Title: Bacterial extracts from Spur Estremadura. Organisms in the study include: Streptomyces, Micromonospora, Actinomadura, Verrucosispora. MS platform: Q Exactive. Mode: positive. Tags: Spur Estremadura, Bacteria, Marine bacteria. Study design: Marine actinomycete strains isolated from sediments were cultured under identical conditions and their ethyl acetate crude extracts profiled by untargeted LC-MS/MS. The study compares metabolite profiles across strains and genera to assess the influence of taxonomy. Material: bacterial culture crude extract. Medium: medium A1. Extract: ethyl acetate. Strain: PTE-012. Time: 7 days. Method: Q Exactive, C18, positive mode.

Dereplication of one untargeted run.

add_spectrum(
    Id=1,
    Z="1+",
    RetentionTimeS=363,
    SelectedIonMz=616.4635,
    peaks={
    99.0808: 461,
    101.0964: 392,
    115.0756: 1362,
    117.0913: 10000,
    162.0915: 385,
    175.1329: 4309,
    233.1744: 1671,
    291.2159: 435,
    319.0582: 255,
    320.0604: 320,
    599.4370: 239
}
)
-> [M+NH4]+ of C30H62O11: PPG (10), CC(O)COC(C)COC(C)COC(C)COC(C)COC(C)COC(C)COC(C)COC(C)COC(C)CO, or an isomer much like it. Class: Organooxygen compounds.
Candidates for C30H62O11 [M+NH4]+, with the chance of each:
PPG (10), CC(O)COC(C)COC(C)COC(C)COC(C)COC(C)COC(C)COC(C)COC(C)COC(C)CO 0.48
CC(O)COC(C)COC(C)COC(C)COC(C)COCC(C)OCC(C)OCC(C)OCC(C)OCC(C)O 0.10
other 0.42
Fragment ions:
99.0808 C6H11O+
115.0756 C6H11O2+
117.0913 C6H13O2+
175.1329 C9H19O3+
233.1744 C12H25O4+
291.2159 C15H31O5+

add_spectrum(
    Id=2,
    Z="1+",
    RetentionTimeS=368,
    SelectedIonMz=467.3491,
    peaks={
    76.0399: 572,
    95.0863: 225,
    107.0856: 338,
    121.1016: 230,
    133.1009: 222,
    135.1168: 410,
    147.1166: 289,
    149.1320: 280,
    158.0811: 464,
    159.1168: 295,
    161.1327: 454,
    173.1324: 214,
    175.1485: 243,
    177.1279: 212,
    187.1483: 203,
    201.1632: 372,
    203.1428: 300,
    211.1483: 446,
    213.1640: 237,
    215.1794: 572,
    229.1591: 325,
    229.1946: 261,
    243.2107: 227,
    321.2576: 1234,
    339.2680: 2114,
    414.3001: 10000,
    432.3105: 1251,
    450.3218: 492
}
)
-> C26H43NO5, [M+NH4]+: Glycoursodeoxycholic acid or an isomer (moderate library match). CC(CCC(=O)NCC(=O)O)C1CCC2C3C(O)CC4CC(O)CCC4(C)C3CCC12C.
Fragment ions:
76.0399 C2H6NO2+
133.1009 C10H13+
147.1166 C11H15+
149.1320 C11H17+
158.0811 C7H12NO3+
159.1168 C12H15+
161.1327 C12H17+
175.1485 C13H19+
177.1279 C12H17O+
201.1632 C15H21+
211.1483 C16H19+
213.1640 C16H21+
215.1794 C16H23+
321.2576 C24H33+
339.2680 C24H35O+
414.3001 C26H40NO3+
432.3105 C26H42NO4+
450.3218 C26H44NO5+

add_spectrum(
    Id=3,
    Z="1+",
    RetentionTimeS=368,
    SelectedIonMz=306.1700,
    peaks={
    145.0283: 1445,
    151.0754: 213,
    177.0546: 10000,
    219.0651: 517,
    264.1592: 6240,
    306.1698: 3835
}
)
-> C17H24NO4+; most likely C17H23NO4 as [M+H]+. No structure assigned.
Candidates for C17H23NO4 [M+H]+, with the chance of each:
COc1cc(C=CC(=O)NCCC(C)C)ccc1OC(C)=O (in silico) 0.12
other 0.88
Fragment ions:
145.0283 C9H5O2+
177.0546 C10H9O3+
219.0651 C12H11O4+
264.1592 C15H22NO3+
306.1698 C17H24NO4+ precursor
